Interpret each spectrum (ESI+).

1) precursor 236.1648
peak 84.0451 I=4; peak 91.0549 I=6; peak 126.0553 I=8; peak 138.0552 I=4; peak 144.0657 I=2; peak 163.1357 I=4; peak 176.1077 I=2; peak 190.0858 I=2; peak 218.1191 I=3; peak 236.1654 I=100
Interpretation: Ion C14H22NO2+, likely [M+H]+ of C14H21NO2; structure open. Eluted at 0.9 min.
Annotated peaks: 84.0451 C4H6NO+ (C10H16O lost); 91.0549 C7H7+ (C7H15NO2 lost); 126.0553 C6H8NO2+ (C8H14 lost); 138.0552 C7H8NO2+ (C7H14 lost); 163.1357 C11H17N+•; 176.1077 C11H14NO+ (C3H8O lost); 236.1654 C14H22NO2+ (precursor)

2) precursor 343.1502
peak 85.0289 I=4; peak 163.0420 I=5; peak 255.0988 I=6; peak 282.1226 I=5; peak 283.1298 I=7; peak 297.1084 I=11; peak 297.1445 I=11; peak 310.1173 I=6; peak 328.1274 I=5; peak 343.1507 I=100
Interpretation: Ion C15H23N2O7+, likely [M+H]+ of C15H22N2O7; structure open. Eluted at 1.0 min.
Annotated peaks: 85.0289 C4H5O2+; 255.0988 C11H15N2O5+ (C4H8O2 lost); 282.1226 C13H18N2O5+•; 283.1298 C13H19N2O5+ (C2H4O2 lost); 297.1084 C13H17N2O6+ (C2H6O lost); 297.1445 C14H21N2O5+ (CH2O2 lost); 310.1173 C14H18N2O6+•; 328.1274 C14H20N2O7+•; 343.1507 C15H23N2O7+ (precursor)

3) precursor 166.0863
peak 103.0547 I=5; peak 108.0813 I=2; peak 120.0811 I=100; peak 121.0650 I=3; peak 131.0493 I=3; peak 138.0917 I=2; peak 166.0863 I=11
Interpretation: C9H11NO2, seen as [M+H]+. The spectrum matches Phenylalanine, NC(Cc1ccccc1)C(=O)O (MSI level 2). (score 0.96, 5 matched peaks). Eluted at 1.5 min.
Annotated peaks: 103.0547 C8H7+ (CH5NO2 lost); 120.0811 C8H10N+ (CH2O2 lost); 131.0493 C9H7O+ (H2O + NH3 lost); 166.0863 C9H12NO2+ (precursor)

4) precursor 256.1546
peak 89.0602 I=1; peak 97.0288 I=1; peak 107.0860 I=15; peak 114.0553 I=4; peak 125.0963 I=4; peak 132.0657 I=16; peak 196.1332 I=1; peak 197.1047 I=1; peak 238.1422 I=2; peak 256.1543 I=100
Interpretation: Composition C13H22NO4+; not identified further. Eluted at 0.9 min.
Annotated peaks: 89.0602 C4H9O2+ (C9H13NO2 lost); 97.0288 C5H5O2+ (C8H17NO2 lost); 107.0860 C8H11+ (C5H11NO4 lost); 114.0553 C5H8NO2+ (C8H14O2 lost); 125.0963 C8H13O+ (C5H9NO3 lost); 132.0657 C5H10NO3+ (C8H12O lost); 196.1332 C11H18NO2+ (C2H4O2 lost); 256.1543 C13H22NO4+ (precursor)

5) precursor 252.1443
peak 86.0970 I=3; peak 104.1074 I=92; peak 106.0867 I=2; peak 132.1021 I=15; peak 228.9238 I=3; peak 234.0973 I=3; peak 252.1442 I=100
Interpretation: Tentative composition C10H22NO6+. Eluted at 0.8 min.
Annotated peaks: 104.1074 C5H14NO+ (C5H8O5 lost); 132.1021 C6H14NO2+ (C4H8O4 lost); 252.1442 C10H22NO6+ (precursor)

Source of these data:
Source given for the study: environmental samples
MS platform: Q Exactive
Preparation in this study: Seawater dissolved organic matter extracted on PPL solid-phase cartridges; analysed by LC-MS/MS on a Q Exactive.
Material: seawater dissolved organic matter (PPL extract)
Setting: coastal survey (SMART)
Extract: PPL solid phase extraction
Dataset: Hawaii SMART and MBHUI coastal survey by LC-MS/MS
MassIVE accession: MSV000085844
